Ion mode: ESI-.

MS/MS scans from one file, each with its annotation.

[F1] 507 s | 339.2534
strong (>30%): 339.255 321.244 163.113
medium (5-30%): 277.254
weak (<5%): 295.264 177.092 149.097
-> Composition C20H35O4-; not identified further. Estimated probability 0.98.
Fragment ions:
- 163.113 = C11H15O-
- 277.254 = C19H33O-
- 321.244 = C20H33O3-
- 339.255 = C20H35O4- precursor

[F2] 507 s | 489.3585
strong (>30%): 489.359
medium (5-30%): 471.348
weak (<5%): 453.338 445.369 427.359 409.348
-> Ion C30H49O5-, likely [M-H]- of C30H50O5; structure open. Estimated probability 0.91.
Fragment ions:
- 409.348 = C29H45O-
- 427.359 = C29H47O2-
- 445.369 = C29H49O3-
- 453.338 = C30H45O3-
- 471.348 = C30H47O4-
- 489.359 = C30H49O5- precursor

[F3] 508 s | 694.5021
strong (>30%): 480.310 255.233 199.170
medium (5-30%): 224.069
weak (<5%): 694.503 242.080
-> Composition C36H73NO9P-; not identified further. Estimated probability 0.90.
Fragment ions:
- 199.170 = C12H23O2-
- 224.069 = C7H15NO5P-
- 255.233 = C16H31O2-
- 480.310 = C23H47NO7P-
- 694.503 = C36H73NO9P- precursor

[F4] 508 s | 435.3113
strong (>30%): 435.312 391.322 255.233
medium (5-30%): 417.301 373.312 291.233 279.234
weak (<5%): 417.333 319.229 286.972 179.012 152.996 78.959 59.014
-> Composition C26H43O5-; not identified further. Estimated probability 0.99.
Candidates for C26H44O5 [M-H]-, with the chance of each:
- Dihomocholic acid, CC(CCCCC(=O)O)C1CCC2C3C(O)CC4CC(O)CCC4(C)C3CC(O)C12C (0.08)
- CCC(CC(C)C1CCC2C3C(O)CC4CC(O)CCC4(C)C3CC(O)C12C)C(=O)O (0.06)
- CCC1(O)CC2CC(O)CCC2(C)C2CC(O)C3(C)C(C(C)CCC(=O)O)CCC3C21 (0.03)
- something else (0.83)
Fragment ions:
- 59.014 = C2H3O2-
- 255.233 = C16H31O2-
- 279.234 = C18H31O2-
- 291.233 = C19H31O2-
- 319.229 = C20H31O3-
- 373.312 = C25H41O2-
- 391.322 = C25H43O3-
- 417.301 = C26H41O4-
- 435.312 = C26H43O5- precursor

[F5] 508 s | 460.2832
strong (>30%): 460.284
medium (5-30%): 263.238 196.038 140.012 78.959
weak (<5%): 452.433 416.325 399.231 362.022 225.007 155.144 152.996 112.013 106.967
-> Composition C23H43NO6P-; not identified further. Estimated probability 1.00.
Fragment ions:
- 78.959 = O3P-
- 140.012 = C2H7NO4P-
- 152.996 = C3H6O5P-
- 155.144 = C10H19O-
- 196.038 = C5H11NO5P-
- 263.238 = C18H31O-
- 399.231 = C21H36O5P-
- 460.284 = C23H43NO6P- precursor

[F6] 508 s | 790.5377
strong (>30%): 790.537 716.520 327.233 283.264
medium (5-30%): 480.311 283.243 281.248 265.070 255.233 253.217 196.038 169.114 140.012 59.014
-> Level 3: PE 18:0_22:6 | C45H78NO8P | [M-H]-.
Fragment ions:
- 59.014 = C2H3O2-
- 140.012 = C2H7NO4P-
- 196.038 = C5H11NO5P-
- 253.217 = C16H29O2-
- 255.233 = C16H31O2-
- 283.243 = C21H31-
- 283.264 = C18H35O2-
- 327.233 = C22H31O2-
- 790.537 = C45H77NO8P- precursor

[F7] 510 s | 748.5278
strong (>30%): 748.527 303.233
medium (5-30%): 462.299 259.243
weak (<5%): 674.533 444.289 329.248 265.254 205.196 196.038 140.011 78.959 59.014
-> Ion C43H75NO7P-, likely [M-H]- of C43H76NO7P; structure open. Estimated probability 1.00.
Fragment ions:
- 259.243 = C19H31-
- 303.233 = C20H31O2-
- 329.248 = C22H33O2-
- 444.289 = C23H43NO5P-
- 462.299 = C23H45NO6P-
- 748.527 = C43H75NO7P- precursor

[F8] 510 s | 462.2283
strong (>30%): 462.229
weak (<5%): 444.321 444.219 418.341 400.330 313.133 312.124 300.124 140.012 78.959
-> Composition C28H32NO5-; not identified further. Estimated probability 0.92.
Candidates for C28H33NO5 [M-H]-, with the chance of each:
- Cc1cc(O)c(Cc2cc([N+](=O)[O-])cc(Cc3cc(C(C)C)c(C)cc3O)c2O)cc1C(C)C (0.20)
- 2,6-bis[(5-tert-butyl-2-hydroxyphenyl)methyl]-4-nitrophenol, CC(C)(C)c1ccc(O)c(Cc2cc([N+](=O)[O-])cc(Cc3cc(C(C)(C)C)ccc3O)c2O)c1 (0.10)
- something else (0.70)
Fragment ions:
- 140.012 = C6H4O4-•
- 300.124 = C17H18NO4-
- 312.124 = C18H18NO4-
- 444.219 = C28H30NO4-
- 462.229 = C28H32NO5- precursor

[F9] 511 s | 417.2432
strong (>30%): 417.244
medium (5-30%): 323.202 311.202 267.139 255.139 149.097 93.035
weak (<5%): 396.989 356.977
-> Ion C28H33O3-, likely [M-H]- of C28H34O3; structure open. Estimated probability 0.98.
Candidates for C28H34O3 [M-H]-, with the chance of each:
- 2,6-bis[(3-tert-butyl-2-hydroxyphenyl)methyl]phenol, CC(C)(C)c1cccc(Cc2cccc(Cc3cccc(C(C)(C)C)c3O)c2O)c1O (0.13)
- CC(C)(C)c1ccc(O)c(Cc2cc(C(C)(C)C)cc(Cc3ccccc3O)c2O)c1 (in silico) (0.11)
- something else (0.76)
Fragment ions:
- 93.035 = C6H5O-
- 149.097 = C10H13O-
- 255.139 = C17H19O2-
- 267.139 = C18H19O2-
- 311.202 = C21H27O2-
- 323.202 = C22H27O2-
- 417.244 = C28H33O3- precursor

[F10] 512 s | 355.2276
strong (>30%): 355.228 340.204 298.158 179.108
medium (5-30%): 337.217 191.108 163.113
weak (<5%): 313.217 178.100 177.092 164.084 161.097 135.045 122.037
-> Ion C23H31O3-, likely [M-H]- of C23H32O3; structure open. Estimated probability 0.99.
Fragment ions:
- 135.045 = C8H7O2-
- 163.113 = C11H15O-
- 177.092 = C11H13O2-
- 179.108 = C11H15O2-
- 191.108 = C12H15O2-
- 298.158 = C19H22O3-•
- 337.217 = C23H29O2-
- 340.204 = C22H28O3-•
- 355.228 = C23H31O3- precursor

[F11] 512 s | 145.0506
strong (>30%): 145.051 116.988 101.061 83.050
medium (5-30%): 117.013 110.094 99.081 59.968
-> Composition C6H9O4-; not identified further. Estimated probability 0.98.
Fragment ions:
- 83.050 = C5H7O-
- 101.061 = C5H9O2-
- 145.051 = C6H9O4- precursor

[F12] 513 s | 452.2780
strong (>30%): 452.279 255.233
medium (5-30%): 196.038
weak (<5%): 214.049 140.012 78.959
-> [M-H]- of LPE 16:0, C21H44NO7P (rule-based lipid annotation).
Fragment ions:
- 196.038 = C5H11NO5P-
- 255.233 = C16H31O2-
- 452.279 = C21H43NO7P- precursor

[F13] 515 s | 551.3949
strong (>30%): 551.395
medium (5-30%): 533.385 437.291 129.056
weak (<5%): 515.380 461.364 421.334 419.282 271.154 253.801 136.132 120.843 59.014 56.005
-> Ion C32H55O7-, likely [M-H]- of C32H56O7; structure open. Estimated probability 0.97.
Fragment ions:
- 59.014 = C2H3O2-
- 129.056 = C6H9O3-
- 421.334 = C26H45O4-
- 437.291 = C25H41O6-
- 461.364 = C29H49O4-
- 533.385 = C32H53O6-
- 551.395 = C32H55O7- precursor

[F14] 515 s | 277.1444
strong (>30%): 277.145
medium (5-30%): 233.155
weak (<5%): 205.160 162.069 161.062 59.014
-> Composition C16H21O4-; not identified further. Estimated probability 1.00.
Fragment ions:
- 205.160 = C14H21O-
- 233.155 = C15H21O2-
- 277.145 = C16H21O4- precursor

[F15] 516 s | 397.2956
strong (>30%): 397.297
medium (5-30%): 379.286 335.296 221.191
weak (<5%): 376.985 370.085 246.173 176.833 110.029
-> Composition C23H41O5-; not identified further. Estimated probability 0.99.
Candidates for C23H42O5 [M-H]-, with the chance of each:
- 2,2,18,18-tetramethyl-10-oxononadecanedioic acid, CC(C)(CCCCCCCC(=O)CCCCCCCC(C)(C)C(=O)O)C(=O)O (0.07)
- 3-(oxiran-2-ylmethyl)icosanedioic acid, O=C(O)CCCCCCCCCCCCCCCCC(CC(=O)O)CC1CO1 (0.05)
- CC1CCCCC1CCCCCCCCCCCC(O)(CC(=O)O)CC(=O)O (0.03)
- something else (0.85)
Fragment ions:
- 221.191 = C15H25O-
- 335.296 = C22H39O2-
- 379.286 = C23H39O4-
- 397.297 = C23H41O5- precursor

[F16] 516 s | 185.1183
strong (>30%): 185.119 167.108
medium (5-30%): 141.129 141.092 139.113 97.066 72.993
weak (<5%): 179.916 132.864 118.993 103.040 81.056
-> Composition C10H17O3-; not identified further. Estimated probability 1.00.
Fragment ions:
- 72.993 = C2HO3-
- 97.066 = C6H9O-
- 103.040 = C4H7O3-
- 139.113 = C9H15O-
- 141.092 = C8H13O2-
- 141.129 = C9H17O-
- 167.108 = C10H15O2-
- 185.119 = C10H17O3- precursor

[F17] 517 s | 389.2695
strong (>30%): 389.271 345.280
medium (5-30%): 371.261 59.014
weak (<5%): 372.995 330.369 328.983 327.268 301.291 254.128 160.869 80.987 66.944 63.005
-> Ion C24H37O4-, likely [M-H]- of C24H38O4; structure open. Estimated probability 0.94.
Fragment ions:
- 59.014 = C2H3O2-
- 345.280 = C23H37O2-
- 389.271 = C24H37O4- precursor

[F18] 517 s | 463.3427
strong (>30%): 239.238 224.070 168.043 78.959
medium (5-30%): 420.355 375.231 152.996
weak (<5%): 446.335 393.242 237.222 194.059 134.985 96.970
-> Composition C28H47O5-; not identified further. Estimated probability 0.94.
Candidates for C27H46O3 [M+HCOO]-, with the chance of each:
- 7alpha,25-dihydroxycholesterol, CC(CCCC(C)(C)O)C1CCC2C3C(O)C=C4CC(O)CCC4(C)C3CCC12C (0.38)
- cholest-5-ene-3beta,7alpha,26-triol, CC(CO)CCCC(C)C1CCC2C3C(O)C=C4CC(O)CCC4(C)C3CCC12C (0.18)
- 20,22-dihydroxycholesterol, CC(C)CCC(O)C(C)(O)C1CCC2C3CC=C4CC(O)CCC4(C)C3CCC21C (0.13)
- something else (0.31)
Fragment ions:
- 168.043 = C8H8O4-•
- 224.070 = C11H12O5-•
- 239.238 = C16H31O-

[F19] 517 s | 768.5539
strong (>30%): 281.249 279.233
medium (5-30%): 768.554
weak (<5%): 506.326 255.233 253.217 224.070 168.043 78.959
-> Ion C43H79NO8P-, likely [M-H]- of C43H80NO8P; structure open. Class: Glycerophospholipids. Estimated probability 0.99.
Candidates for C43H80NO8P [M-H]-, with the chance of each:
- PE-NMe2(18:2(9Z,12Z)/18:1(9Z)), CCCCCC=CCC=CCCCCCCCC(=O)OCC(COP(=O)(O)OCCN(C)C)OC(=O)CCCCCCCC=CCCCCCCCC (0.14)
- PE-NMe2(18:1(9Z)/18:2(9Z,12Z)), CCCCCC=CCC=CCCCCCCCC(=O)OC(COC(=O)CCCCCCCC=CCCCCCCCC)COP(=O)(O)OCCN(C)C (0.03)
- something else (0.83)
Fragment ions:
- 168.043 = C4H11NO4P-
- 279.233 = C18H31O2-
- 281.249 = C18H33O2-
- 768.554 = C43H79NO8P- precursor

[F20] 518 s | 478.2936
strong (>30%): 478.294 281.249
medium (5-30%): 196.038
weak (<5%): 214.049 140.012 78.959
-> Fragments are those of a lysophosphatidylethanolamine. Mass fits LPE 18:1, C23H46NO7P, as [M-H]-.
Fragment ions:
- 196.038 = C5H11NO5P-
- 281.249 = C18H33O2-
- 478.294 = C23H45NO7P- precursor
